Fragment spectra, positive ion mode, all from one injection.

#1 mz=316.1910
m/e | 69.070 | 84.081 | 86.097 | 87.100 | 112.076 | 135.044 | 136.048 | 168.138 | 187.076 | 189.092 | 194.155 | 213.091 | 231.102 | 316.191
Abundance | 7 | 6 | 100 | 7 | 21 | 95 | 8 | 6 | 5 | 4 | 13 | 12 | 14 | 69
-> Tentative: piperettine (C19H25NO3, [M+H]+), O=C(CCCCC=Cc1ccc2c(c1)OCO2)N1CCCCC1, or a close isomer. (Benzodioxoles). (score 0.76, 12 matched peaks). Eluted at 5.1 min.
Peak assignments: 84.081 C5H10N+ | 86.097 C5H12N+ | 112.076 C6H10NO+ | 135.044 C8H7O2+ (loss of C11H19NO) | 187.076 C12H11O2+ (loss of C7H15NO) | 189.092 C12H13O2+ (loss of C7H13NO) | 194.155 C12H20NO+ (loss of C7H6O2) | 213.091 C14H13O2+ (loss of C5H13NO) | 231.102 C14H15O3+ (loss of C5H11N) | 316.191 precursor

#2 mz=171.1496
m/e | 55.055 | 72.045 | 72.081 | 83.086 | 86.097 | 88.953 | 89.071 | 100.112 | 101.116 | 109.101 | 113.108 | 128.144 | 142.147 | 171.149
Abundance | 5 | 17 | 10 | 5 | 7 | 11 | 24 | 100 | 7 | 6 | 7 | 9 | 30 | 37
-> Likely formula C9H18N2O ([M+H]+, ion C9H19N2O+). Confidence 0.90. Eluted at 5.6 min.
Peak assignments: 55.055 C4H7+ (loss of C5H12N2O) | 72.045 C3H6NO+ (loss of C6H13N) | 72.081 C4H10N+ (loss of C5H9NO) | 83.086 C6H11+ (loss of C3H8N2O) | 86.097 C5H12N+ (loss of C4H7NO) | 89.071 C3H9N2O+ (loss of C6H10) | 100.112 C6H14N+ (loss of C3H5NO) | 109.101 C8H13+ (loss of CH6N2O) | 113.108 C6H13N2+ (loss of C3H6O) | 128.144 C8H18N+ (loss of HNCO) | 171.149 precursor
Possible structures for C9H18N2O [M+H]+ (probability): 4% 3-amino-N-cyclohexylpropanamide, NCCC(=O)NC1CCCCC1 | 4% 1-Cyclohexyl-3-ethylurea, CCNC(=O)NC1CCCCC1 | 3% 2-amino-N-cyclohexylpropanamide, CC(N)C(=O)NC1CCCCC1 | 89% other

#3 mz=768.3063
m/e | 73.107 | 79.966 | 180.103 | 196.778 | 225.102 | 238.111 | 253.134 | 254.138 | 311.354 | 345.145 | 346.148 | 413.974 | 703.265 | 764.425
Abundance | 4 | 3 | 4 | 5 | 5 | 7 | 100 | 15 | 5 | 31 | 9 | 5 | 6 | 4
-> No annotation. Eluted at 4.4 min.

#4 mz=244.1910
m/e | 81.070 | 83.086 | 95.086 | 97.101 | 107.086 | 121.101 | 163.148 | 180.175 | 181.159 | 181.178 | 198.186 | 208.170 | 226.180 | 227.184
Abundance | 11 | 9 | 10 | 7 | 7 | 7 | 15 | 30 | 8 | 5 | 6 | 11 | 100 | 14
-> Likely formula C13H25NO3 ([M+H]+, ion C13H26NO3+). Likely class: Fatty Acyls. Confidence 0.98. Eluted at 3.8 min.
Peak assignments: 81.070 C6H9+ (loss of C7H17NO3) | 83.086 C6H11+ (loss of C7H15NO3) | 95.086 C7H11+ (loss of C6H15NO3) | 97.101 C7H13+ (loss of C6H13NO3) | 107.086 C8H11+ (loss of C5H15NO3) | 121.101 C9H13+ (loss of C4H13NO3) | 163.148 C12H19+ (loss of CH7NO3) | 180.175 C12H22N+ (loss of CH2O2 + H2O) | 181.159 C12H21O+ (loss of CH5NO2) | 198.186 C12H24NO+ (loss of CH2O2) | 208.170 C13H22NO+ (loss of 2 H2O) | 226.180 C13H24NO2+ (loss of H2O)
Possible structures for C13H25NO3 [M+H]+ (probability): 21% 13-amino-13-oxotridecanoic acid, NC(=O)CCCCCCCCCCCC(=O)O (in silico) | 79% other

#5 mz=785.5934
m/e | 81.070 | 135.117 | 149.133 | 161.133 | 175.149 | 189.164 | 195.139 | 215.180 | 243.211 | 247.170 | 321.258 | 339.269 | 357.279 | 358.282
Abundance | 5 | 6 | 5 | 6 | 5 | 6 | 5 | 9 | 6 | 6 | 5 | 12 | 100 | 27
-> The ion is C48H81O8+. Likely class: Steroids and steroid derivatives. Confidence 1.00. Eluted at 4.9 min.
Peak assignments: 81.070 C6H9+ | 135.117 C10H15+ | 149.133 C11H17+ | 161.133 C12H17+ | 175.149 C13H19+ | 189.164 C14H21+ | 195.139 C12H19O2+ | 215.180 C16H23+ | 243.211 C18H27+ | 247.170 C16H23O2+ | 321.258 C24H33+ | 339.269 C24H35O+ | 357.279 C24H37O2+
Possible structures for C24H40O4 [2M+H]+ (probability): 30% Deoxycholic acid, CC(CCC(=O)O)C1CCC2C3CCC4CC(O)CCC4(C)C3CC(O)C12C | 13% ChenoDeoxyCholic acid, CC(CCC(=O)O)C1CCC2C3C(O)CC4CC(O)CCC4(C)C3CCC12C | 5% Hyodeoxycholic acid, CC(CCC(=O)O)C1CCC2C3CC(O)C4CC(O)CCC4(C)C3CCC12C | 4% CC(CCC(=O)O)C1CCC2C3CCC4CC(O)CCC4(C)C3C(O)CC12C | 3% 1beta,3alpha-Dihydroxy-5beta-cholan-24-oic Acid, CC(CCC(=O)O)C1CCC2C3CCC4CC(O)CC(O)C4(C)C3CCC12C | 45% other

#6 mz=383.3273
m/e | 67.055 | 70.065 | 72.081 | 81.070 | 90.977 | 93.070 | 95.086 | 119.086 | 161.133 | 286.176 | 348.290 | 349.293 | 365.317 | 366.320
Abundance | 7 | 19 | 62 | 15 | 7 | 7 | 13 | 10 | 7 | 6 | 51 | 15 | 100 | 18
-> Likely formula C22H42N2O3 ([M+H]+, ion C22H43N2O3+). Confidence 0.94. Eluted at 3.9 min.
Peak assignments: 67.055 C5H7+ | 70.065 C4H8N+ | 72.081 C4H10N+ | 81.070 C6H9+ | 93.070 C7H9+ | 95.086 C7H11+ | 119.086 C9H11+ | 161.133 C12H17+ | 348.290 C22H38NO2+ (loss of H2O + NH3) | 365.317 C22H41N2O2+ (loss of H2O)

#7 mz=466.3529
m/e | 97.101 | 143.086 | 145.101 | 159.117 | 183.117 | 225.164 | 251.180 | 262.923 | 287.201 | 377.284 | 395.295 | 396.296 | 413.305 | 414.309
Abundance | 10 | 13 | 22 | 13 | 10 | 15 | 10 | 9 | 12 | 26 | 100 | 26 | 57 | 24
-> Likely formula C27H44O5 ([M+NH4]+, ion C27H48NO5+). Likely class: Steroids and steroid derivatives. Confidence 0.93. Eluted at 4.7 min.
Peak assignments: 97.101 C7H13+ | 143.086 C11H11+ | 145.101 C11H13+ | 159.117 C12H15+ | 183.117 C14H15+ | 225.164 C17H21+ | 251.180 C19H23+ | 377.284 C27H37O+ (loss of H11NO4) | 395.295 C27H39O2+ (loss of H9NO3) | 413.305 C27H41O3+ (loss of 2 H2O + NH3)
Possible structures for C27H44O5 [M+NH4]+ (probability): 15% 3alpha,12alpha-Dihydroxy-7-oxo-5beta-cholestan-26-oic acid, CC(CCCC(C)C1CCC2C3C(=O)CC4CC(O)CCC4(C)C3CC(O)C12C)C(=O)O | 4% CC1(C)CCC(C(C)(O)C2CCC3(O)C4=CCC5CC(O)C(O)CC5(C)C4CCC23C)O1 | 81% other

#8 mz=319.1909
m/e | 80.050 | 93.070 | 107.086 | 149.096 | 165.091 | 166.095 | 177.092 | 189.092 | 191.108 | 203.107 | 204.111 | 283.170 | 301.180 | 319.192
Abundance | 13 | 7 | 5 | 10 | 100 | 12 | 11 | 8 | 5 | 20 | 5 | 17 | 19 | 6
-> The ion is C19H27O4+. Confidence 1.00. Eluted at 4.3 min.
Peak assignments: 93.070 C7H9+ | 107.086 C8H11+ | 149.096 C10H13O+ (loss of C9H14O3) | 165.091 C10H13O2+ (loss of C9H14O2) | 177.092 C11H13O2+ (loss of C8H14O2) | 189.092 C12H13O2+ (loss of C7H14O2) | 191.108 C12H15O2+ (loss of C7H12O2) | 203.107 C13H15O2+ (loss of C6H12O2) | 283.170 C19H23O2+ (loss of 2 H2O) | 301.180 C19H25O3+ (loss of H2O) | 319.192 precursor

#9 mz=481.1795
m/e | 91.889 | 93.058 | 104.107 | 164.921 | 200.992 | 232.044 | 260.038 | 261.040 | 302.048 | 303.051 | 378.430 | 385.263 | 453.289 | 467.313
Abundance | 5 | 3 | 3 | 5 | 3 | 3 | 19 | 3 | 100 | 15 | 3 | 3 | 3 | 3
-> No confident match or formula. Eluted at 3.9 min.

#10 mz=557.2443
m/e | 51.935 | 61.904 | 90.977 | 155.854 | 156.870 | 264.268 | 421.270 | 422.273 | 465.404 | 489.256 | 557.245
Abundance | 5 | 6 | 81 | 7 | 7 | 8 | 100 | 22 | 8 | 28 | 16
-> Unknown. Eluted at 5.7 min.

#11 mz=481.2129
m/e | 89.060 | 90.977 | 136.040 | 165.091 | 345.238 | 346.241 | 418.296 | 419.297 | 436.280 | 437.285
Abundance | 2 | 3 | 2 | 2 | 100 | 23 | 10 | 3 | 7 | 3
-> Unknown. Eluted at 6.0 min.

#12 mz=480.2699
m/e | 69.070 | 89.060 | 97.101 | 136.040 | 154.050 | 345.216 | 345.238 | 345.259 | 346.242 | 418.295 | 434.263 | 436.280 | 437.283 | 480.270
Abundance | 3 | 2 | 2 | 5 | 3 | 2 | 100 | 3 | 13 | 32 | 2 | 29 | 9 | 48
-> Not annotated. Eluted at 5.9 min.

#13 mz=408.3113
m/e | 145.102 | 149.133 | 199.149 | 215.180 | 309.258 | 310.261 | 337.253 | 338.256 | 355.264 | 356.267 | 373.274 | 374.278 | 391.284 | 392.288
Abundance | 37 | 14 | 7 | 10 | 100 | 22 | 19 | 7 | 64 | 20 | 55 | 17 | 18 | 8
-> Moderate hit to 12-Ketolithocholic acid, CC(CCC(=O)O)C1CCC2C3CCC4CC(O)CCC4(C)C3CC(=O)C12C; C24H38O4 as [M+NH4]+. The formula is firmer than the structure. Class: Lipids and lipid-like molecules > Steroids and steroid derivatives. Eluted at 4.7 min.
Peak assignments: 145.102 C11H13+ | 149.133 C11H17+ | 199.149 C15H19+ | 215.180 C16H23+ (loss of C8H19NO4) | 309.258 C23H33+ (loss of CH9NO4) | 337.253 C24H33O+ (loss of H9NO3) | 355.264 C24H35O2+ (loss of 2 H2O + NH3) | 373.274 C24H37O3+ (loss of H2O + NH3) | 391.284 C24H39O4+ (loss of NH3)

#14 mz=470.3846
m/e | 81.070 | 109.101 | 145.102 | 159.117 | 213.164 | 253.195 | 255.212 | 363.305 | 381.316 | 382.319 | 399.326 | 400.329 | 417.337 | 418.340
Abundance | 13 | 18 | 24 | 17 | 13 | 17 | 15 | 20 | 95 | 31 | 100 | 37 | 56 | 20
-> Likely formula C27H48O5 ([M+NH4]+, ion C27H52NO5+). Likely class: Steroids and steroid derivatives. Confidence 0.99. Eluted at 4.3 min.
Peak assignments: 81.070 C6H9+ | 109.101 C8H13+ | 145.102 C11H13+ | 159.117 C12H15+ | 213.164 C16H21+ | 253.195 C19H25+ | 255.212 C19H27+ | 381.316 C27H41O+ (loss of H11NO4) | 399.326 C27H43O2+ (loss of H9NO3) | 417.337 C27H45O3+ (loss of 2 H2O + NH3)
Possible structures for C27H48O5 [M+NH4]+ (probability): 14% 5beta-Bufol, CC(CCCC(C)(O)CO)C1CCC2C3C(O)CC4CC(O)CCC4(C)C3CC(O)C12C | 8% 5b-Cholestane-3a,7a,12a,24,25-pentol, CC(CCC(O)C(C)(C)O)C1CCC2C3C(O)CC4CC(O)CCC4(C)C3CC(O)C12C | 5% 5b-Cholestane-3a,7a,12a,23R,25-pentol, CC(CC(O)CC(C)(C)O)C1CCC2C3C(O)CC4CC(O)CCC4(C)C3CC(O)C12C | 4% 5beta-cholestane-3alpha,7alpha,12alpha,24,26-pentol, CC(CO)C(O)CCC(C)C1CCC2C3C(O)CC4CC(O)CCC4(C)C3CC(O)C12C | 69% other

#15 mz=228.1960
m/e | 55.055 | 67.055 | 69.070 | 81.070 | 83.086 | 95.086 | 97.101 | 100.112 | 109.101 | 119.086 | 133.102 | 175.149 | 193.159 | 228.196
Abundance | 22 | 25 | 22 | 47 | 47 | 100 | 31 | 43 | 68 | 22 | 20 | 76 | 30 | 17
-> The ion is C13H26NO2+. Likely class: Fatty Acyls. Confidence 1.00. Eluted at 4.2 min.
Peak assignments: 55.055 C4H7+ (loss of C9H19NO2) | 67.055 C5H7+ (loss of C8H19NO2) | 69.070 C5H9+ (loss of C8H17NO2) | 81.070 C6H9+ (loss of C7H17NO2) | 83.086 C6H11+ (loss of C7H15NO2) | 95.086 C7H11+ (loss of C6H15NO2) | 97.101 C7H13+ (loss of C6H13NO2) | 100.112 C6H14N+ (loss of C7H12O2) | 109.101 C8H13+ (loss of C5H13NO2) | 119.086 C9H11+ (loss of C4H15NO2) | 133.102 C10H13+ (loss of C3H13NO2) | 175.149 C13H19+ (loss of 2 H2O + NH3) | 193.159 C13H21O+ (loss of H2O + NH3) | 228.196 precursor

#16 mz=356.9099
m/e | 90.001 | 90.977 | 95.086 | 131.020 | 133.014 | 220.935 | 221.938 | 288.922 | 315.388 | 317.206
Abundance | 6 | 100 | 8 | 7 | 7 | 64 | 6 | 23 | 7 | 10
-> No confident match or formula. Eluted at 5.3 min.

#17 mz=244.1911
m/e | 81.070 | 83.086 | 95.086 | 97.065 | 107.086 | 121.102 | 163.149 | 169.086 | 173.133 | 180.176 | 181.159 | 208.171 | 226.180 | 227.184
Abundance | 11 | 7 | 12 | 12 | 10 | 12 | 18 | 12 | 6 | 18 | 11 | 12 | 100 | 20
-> Likely formula C13H25NO3 ([M+H]+, ion C13H26NO3+). Likely class: Fatty Acyls. Confidence 0.94. Eluted at 4.3 min.
Peak assignments: 81.070 C6H9+ (loss of C7H17NO3) | 83.086 C6H11+ (loss of C7H15NO3) | 95.086 C7H11+ (loss of C6H15NO3) | 97.065 C6H9O+ (loss of C7H17NO2) | 107.086 C8H11+ (loss of C5H15NO3) | 121.102 C9H13+ (loss of C4H13NO3) | 163.149 C12H19+ (loss of CH7NO3) | 173.133 C13H17+ (loss of H9NO3) | 180.176 C12H22N+ (loss of CH2O2 + H2O) | 181.159 C12H21O+ (loss of CH5NO2) | 208.171 C13H22NO+ (loss of 2 H2O) | 226.180 C13H24NO2+ (loss of H2O)
Possible structures for C13H25NO3 [M+H]+ (probability): 21% 13-amino-13-oxotridecanoic acid, NC(=O)CCCCCCCCCCCC(=O)O (in silico) | 79% other

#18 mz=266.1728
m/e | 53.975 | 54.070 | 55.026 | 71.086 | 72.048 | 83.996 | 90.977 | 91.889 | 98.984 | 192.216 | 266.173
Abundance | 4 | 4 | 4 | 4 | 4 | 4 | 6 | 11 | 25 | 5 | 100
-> No annotation. Eluted at 5.7 min.

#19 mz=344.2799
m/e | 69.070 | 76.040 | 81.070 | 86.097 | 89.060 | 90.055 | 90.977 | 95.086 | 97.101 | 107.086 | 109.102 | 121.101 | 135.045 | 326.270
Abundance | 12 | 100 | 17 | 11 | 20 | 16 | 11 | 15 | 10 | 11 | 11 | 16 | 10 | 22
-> The ion is C19H38NO4+. Likely class: Carboxylic acids and derivatives. Confidence 1.00. Eluted at 5.8 min.
Peak assignments: 69.070 C5H9+ | 76.040 C2H6NO2+ | 81.070 C6H9+ | 86.097 C5H12N+ | 90.055 C3H8NO2+ | 95.086 C7H11+ | 97.101 C7H13+ | 107.086 C8H11+ | 109.102 C8H13+ | 121.101 C9H13+ | 135.045 C8H7O2+ | 326.270 C19H36NO3+ (loss of H2O)

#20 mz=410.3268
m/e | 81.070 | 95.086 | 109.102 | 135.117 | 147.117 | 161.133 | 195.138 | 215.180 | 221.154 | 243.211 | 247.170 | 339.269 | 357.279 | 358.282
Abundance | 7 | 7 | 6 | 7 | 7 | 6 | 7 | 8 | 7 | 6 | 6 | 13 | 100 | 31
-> Deoxycholic acid, C24H40O4, [M+NH4]+, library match (level 2). SMILES CC(CCC(=O)O)C1CCC2C3CCC4CC(O)CCC4(C)C3CC(O)C12C Ambiguous: ChenoDeoxyCholic acid (CC(CCC(=O)O)C1CCC2C3C(O)CC4CC(O)CCC4(C)C3CCC12C) fits too. Belongs to Lipids and lipid-like molecules > Steroids and steroid derivatives. Eluted at 4.9 min.
Peak assignments: 81.070 C6H9+ | 95.086 C7H11+ | 109.102 C8H13+ | 135.117 C10H15+ | 147.117 C11H15+ | 161.133 C12H17+ | 195.138 C12H19O2+ | 215.180 C16H23+ (loss of C8H21NO4) | 221.154 C14H21O2+ (loss of C10H23NO2) | 339.269 C24H35O+ (loss of H9NO3) | 357.279 C24H37O2+ (loss of 2 H2O + NH3)

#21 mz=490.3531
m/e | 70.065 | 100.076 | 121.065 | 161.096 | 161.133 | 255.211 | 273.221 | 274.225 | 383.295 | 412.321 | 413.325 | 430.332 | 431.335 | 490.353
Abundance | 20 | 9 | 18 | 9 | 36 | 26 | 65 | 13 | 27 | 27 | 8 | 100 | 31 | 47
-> The ion is C29H48NO5+. Likely class: Steroids and steroid derivatives. Confidence 1.00. Eluted at 3.7 min.
Peak assignments: 70.065 C4H8N+ | 100.076 C5H10NO+ | 121.065 C8H9O+ | 161.096 C11H13O+ | 161.133 C12H17+ | 255.211 C19H27+ | 273.221 C19H29O+ | 383.295 C26H39O2+ (loss of C3H9NO3) | 412.321 C27H42NO2+ (loss of C2H6O3) | 430.332 C27H44NO3+ (loss of C2H4O2) | 490.353 precursor

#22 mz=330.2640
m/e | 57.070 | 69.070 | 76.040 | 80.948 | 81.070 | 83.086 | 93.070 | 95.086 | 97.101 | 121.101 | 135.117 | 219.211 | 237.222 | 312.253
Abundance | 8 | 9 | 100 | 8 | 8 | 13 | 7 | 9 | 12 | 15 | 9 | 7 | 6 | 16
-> Level 2: 3-hydroxyhexadecanoyl glycine | C18H35NO4 | [M+H]+ | CCCCCCCCCCCCCC(O)CC(=O)NCC(=O)O The spectrum does not place double bonds or branches. Class: Organic acids and derivatives / Carboxylic acids and derivatives. Eluted at 5.5 min.
Peak assignments: 57.070 C4H9+ | 69.070 C5H9+ | 76.040 C2H6NO2+ | 81.070 C6H9+ | 83.086 C6H11+ | 93.070 C7H9+ | 95.086 C7H11+ | 97.101 C7H13+ | 121.101 C9H13+ | 135.117 C10H15+ (loss of C8H21NO4) | 219.211 C16H27+ (loss of C2H9NO4) | 237.222 C16H29O+ (loss of C2H7NO3) | 312.253 C18H34NO3+ (loss of H2O)

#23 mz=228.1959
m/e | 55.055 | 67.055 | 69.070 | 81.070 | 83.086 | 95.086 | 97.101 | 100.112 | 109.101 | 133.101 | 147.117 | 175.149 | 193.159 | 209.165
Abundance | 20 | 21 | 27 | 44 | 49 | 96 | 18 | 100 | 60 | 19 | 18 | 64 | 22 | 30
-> The ion is C13H26NO2+. Confidence 1.00. Eluted at 4.9 min.
Peak assignments: 55.055 C4H7+ (loss of C9H19NO2) | 67.055 C5H7+ (loss of C8H19NO2) | 69.070 C5H9+ (loss of C8H17NO2) | 81.070 C6H9+ (loss of C7H17NO2) | 83.086 C6H11+ (loss of C7H15NO2) | 95.086 C7H11+ (loss of C6H15NO2) | 97.101 C7H13+ (loss of C6H13NO2) | 100.112 C6H14N+ (loss of C7H12O2) | 109.101 C8H13+ (loss of C5H13NO2) | 133.101 C10H13+ (loss of C3H13NO2) | 147.117 C11H15+ (loss of C2H11NO2) | 175.149 C13H19+ (loss of 2 H2O + NH3) | 193.159 C13H21O+ (loss of H2O + NH3)

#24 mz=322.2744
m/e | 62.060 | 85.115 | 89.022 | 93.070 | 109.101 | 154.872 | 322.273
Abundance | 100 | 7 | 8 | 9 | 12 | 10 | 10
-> Lipid: NAE 18:3 (C20H35NO2, [M+H]+). Eluted at 5.6 min.
Peak assignments: 62.060 C2H8NO+ | 93.070 C7H9+ | 109.101 C8H13+ | 322.273 precursor

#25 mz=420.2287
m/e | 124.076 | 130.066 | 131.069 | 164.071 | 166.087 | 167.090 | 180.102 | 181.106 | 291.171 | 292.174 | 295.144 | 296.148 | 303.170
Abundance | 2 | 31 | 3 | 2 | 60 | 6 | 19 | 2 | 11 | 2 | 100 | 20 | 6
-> Best ion formula, uncertain: C25H30N3O3+. Confidence 0.61. Eluted at 4.2 min.
Peak assignments: 130.066 C9H8N+ | 166.087 C9H12NO2+ | 180.102 C10H14NO2+ | 291.171 C16H23N2O3+ (loss of C9H7N) | 295.144 C18H19N2O2+ (loss of C7H11NO) | 303.170 C17H23N2O3+ (loss of C8H7N)

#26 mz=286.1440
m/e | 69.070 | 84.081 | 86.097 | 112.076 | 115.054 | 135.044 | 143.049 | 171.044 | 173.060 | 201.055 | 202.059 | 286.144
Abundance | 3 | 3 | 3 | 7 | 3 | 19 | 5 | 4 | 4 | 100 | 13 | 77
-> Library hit: Piperine; C17H19NO3; [M+H]+; O=C(C=CC=Cc1ccc2c(c1)OCO2)N1CCCCC1. Compound class: Alkaloids and derivatives. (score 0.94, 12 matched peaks). Eluted at 4.6 min.
Peak assignments: 69.070 C5H9+ | 84.081 C5H10N+ tetrahydropyridinium (piperidine type) | 86.097 C5H12N+ from *N1CCCCC1 | 112.076 C6H10NO+ from *C(=O)N1CCCCC1 | 115.054 C9H7+ (loss of C8H13NO3) | 135.044 C8H7O2+ (loss of C9H13NO) | 143.049 C10H7O+ (loss of C7H13NO2) | 171.044 C11H7O2+ (loss of C6H13NO) | 173.060 C11H9O2+ from *C=CC=Cc1ccc2c(c1)OCO2 | 201.055 C12H9O3+ from *C(=O)C=CC=Cc1ccc2c(c1)OCO2 | 286.144 precursor

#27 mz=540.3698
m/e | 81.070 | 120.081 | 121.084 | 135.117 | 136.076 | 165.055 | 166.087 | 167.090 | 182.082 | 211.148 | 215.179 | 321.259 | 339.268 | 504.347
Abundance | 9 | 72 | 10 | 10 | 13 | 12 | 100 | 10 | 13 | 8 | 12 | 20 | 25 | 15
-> [M+H]+ of C33H49NO5. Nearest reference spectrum Phenylalanine conjugated chenodeoxycholic acid, OC1CC2CC(O)CCC2(C)C2CCC3(C)C(C(C)CCC(=O)NC(Cc4ccccc4)C(=O)O)CCC3C12; the fit is partial, so an isomer is as likely. Could also be Phe-DCA (CC(CCC(=O)NC(Cc1ccccc1)C(=O)O)C1CCC2C3CCC4CC(O)CCC4(C)C3CC(O)C12C). Class: Lipids and lipid-like molecules > Steroids and steroid derivatives. Eluted at 5.1 min.
Peak assignments: 81.070 C6H9+ | 120.081 C8H10N+ | 135.117 C10H15+ | 136.076 C8H10NO+ | 165.055 C9H9O3+ | 166.087 C9H12NO2+ | 182.082 C9H12NO3+ | 211.148 C16H19+ | 215.179 C16H23+ | 321.259 C24H33+ | 339.268 C24H35O+

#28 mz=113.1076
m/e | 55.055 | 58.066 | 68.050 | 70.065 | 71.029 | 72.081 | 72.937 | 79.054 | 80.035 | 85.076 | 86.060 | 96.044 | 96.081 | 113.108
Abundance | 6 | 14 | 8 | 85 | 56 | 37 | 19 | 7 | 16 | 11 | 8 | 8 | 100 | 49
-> The ion is C6H13N2+. Confidence 1.00. Eluted at 4.1 min.
Peak assignments: 55.055 C4H7+ (loss of C2H6N2) | 58.066 C3H8N+ (loss of C3H5N) | 68.050 C4H6N+ (loss of C2H7N) | 70.065 C4H8N+ (loss of C2H5N) | 72.081 C4H10N+ (loss of C2H3N) | 85.076 C4H9N2+ (loss of C2H4) | 96.081 C6H10N+ (loss of NH3) | 113.108 precursor

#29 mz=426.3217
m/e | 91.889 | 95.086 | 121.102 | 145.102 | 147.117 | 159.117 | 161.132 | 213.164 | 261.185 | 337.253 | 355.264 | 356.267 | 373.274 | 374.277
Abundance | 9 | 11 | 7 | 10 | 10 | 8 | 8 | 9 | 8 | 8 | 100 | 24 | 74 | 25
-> Tentative: cholic acid (C24H40O5, [M+NH4]+), CC12C(O)CC3C(C(O)CC4CC(O)CCC43C)C1CCC2C(C)CCC(=O)O, or a close isomer. Compound class: Lipids and lipid-like molecules > Steroids and steroid derivatives. Eluted at 4.2 min.
Peak assignments: 95.086 C7H11+ | 121.102 C9H13+ | 145.102 C11H13+ | 147.117 C11H15+ | 159.117 C12H15+ | 161.132 C12H17+ | 213.164 C16H21+ | 337.253 C24H33O+ (loss of H11NO4) | 355.264 C24H35O2+ (loss of H9NO3) | 373.274 C24H37O3+ (loss of 2 H2O + NH3)

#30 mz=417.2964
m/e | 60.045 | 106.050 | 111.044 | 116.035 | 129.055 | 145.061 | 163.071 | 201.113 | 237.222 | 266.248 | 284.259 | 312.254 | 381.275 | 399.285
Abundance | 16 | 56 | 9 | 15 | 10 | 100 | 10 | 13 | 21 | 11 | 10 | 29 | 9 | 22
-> Likely formula C21H40N2O6 ([M+H]+, ion C21H41N2O6+). Likely class: Carboxylic acids and derivatives. Confidence 0.98. Eluted at 5.1 min.
Peak assignments: 60.045 C2H6NO+ | 106.050 C3H8NO3+ | 111.044 C6H7O2+ | 116.035 C4H6NO3+ | 129.055 C6H9O3+ | 145.061 C5H9N2O3+ | 163.071 C5H11N2O4+ | 201.113 C10H17O4+ | 237.222 C16H29O+ (loss of C5H12N2O5) | 266.248 C17H32NO+ (loss of C4H9NO5) | 284.259 C17H34NO2+ (loss of C4H7NO4) | 312.254 C18H34NO3+ (loss of C3H7NO3) | 381.275 C21H37N2O4+ (loss of 2 H2O) | 399.285 C21H39N2O5+ (loss of H2O)
Possible structures for C21H40N2O6 [M+H]+ (probability): 15% CCCCCCCCCCCCCC(O)CC(=O)NCC(=O)NC(CO)C(=O)O (in silico) | 6% CC(C)CCCCCCCCCCC(O)CC(=O)NCC(=O)NC(CO)C(=O)O (in silico) | 79% other

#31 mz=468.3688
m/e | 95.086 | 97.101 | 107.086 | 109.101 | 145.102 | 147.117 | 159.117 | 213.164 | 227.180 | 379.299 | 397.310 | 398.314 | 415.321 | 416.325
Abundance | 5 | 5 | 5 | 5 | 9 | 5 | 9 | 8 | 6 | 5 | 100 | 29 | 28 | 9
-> [M+NH4]+, C27H46O5, CC(CCCC(C)C1CCC2C3C(O)CC4CC(O)CCC4(C)C3CC(O)C12C)C(=O)O, trihydroxycholestanoic acid [level 2]. Belongs to Steroids and steroid derivatives. Eluted at 5.0 min.
Peak assignments: 95.086 C7H11+ | 97.101 C7H13+ | 107.086 C8H11+ | 109.101 C8H13+ | 145.102 C11H13+ | 147.117 C11H15+ | 159.117 C12H15+ | 213.164 C16H21+ | 227.180 C17H23+ | 379.299 C27H39O+ (loss of H11NO4) | 397.310 C27H41O2+ (loss of H9NO3) | 415.321 C27H43O3+ (loss of 2 H2O + NH3)

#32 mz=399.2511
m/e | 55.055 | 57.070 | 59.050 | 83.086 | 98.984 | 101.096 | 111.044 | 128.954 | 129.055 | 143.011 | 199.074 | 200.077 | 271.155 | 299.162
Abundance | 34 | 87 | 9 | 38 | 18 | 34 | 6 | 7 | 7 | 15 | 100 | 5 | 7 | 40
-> Tri(butoxyethyl)phosphate, CCCCOCCOP(=O)(OCCOCCCC)OCCOCCCC; C18H39O7P, [M+H]+. No standard was run. Likely class: Organic phosphoric acids and derivatives. Confidence 0.95. Eluted at 5.6 min.
Peak assignments: 55.055 C4H7+ | 57.070 C4H9+ from *CCCC | 59.050 C3H7O+ | 83.086 C6H11+ | 98.984 H4O4P+ | 101.096 C6H13O+ from *CCOCCCC | 111.044 C6H7O2+ | 129.055 C6H9O3+ | 143.011 C2H8O5P+ | 199.074 C6H16O5P+ | 299.162 C12H28O6P+ from *OP(=O)(OCCOCCCC)OCCOCCCC
Possible structures for C18H39O7P [M+H]+ (probability): 95% Tri(butoxyethyl)phosphate, CCCCOCCOP(=O)(OCCOCCCC)OCCOCCCC | 5% other

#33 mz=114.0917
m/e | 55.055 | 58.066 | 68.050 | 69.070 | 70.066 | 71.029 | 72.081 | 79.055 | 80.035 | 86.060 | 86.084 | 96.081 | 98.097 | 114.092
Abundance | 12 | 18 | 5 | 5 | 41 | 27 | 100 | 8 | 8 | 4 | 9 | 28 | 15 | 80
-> The ion is C6H12NO+. Confidence 1.00. Eluted at 5.4 min.
Peak assignments: 55.055 C4H7+ (loss of C2H5NO) | 58.066 C3H8N+ (loss of C3H4O) | 68.050 C4H6N+ (loss of C2H6O) | 69.070 C5H9+ (loss of CH3NO) | 70.066 C4H8N+ (loss of C2H4O) | 72.081 C4H10N+ (loss of C2H2O) | 79.055 C6H7+ (loss of H2O + NH3) | 86.060 C4H8NO+ (loss of C2H4) | 96.081 C6H10N+ (loss of H2O) | 114.092 precursor

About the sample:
Organism: Homo sapiens
Mass spectrometer: Q Exactive
Study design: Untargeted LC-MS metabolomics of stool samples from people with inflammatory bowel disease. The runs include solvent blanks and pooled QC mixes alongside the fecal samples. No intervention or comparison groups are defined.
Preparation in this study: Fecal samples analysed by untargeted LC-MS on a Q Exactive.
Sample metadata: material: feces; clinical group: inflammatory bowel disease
Project: IBD Stool Samples Metabolomics
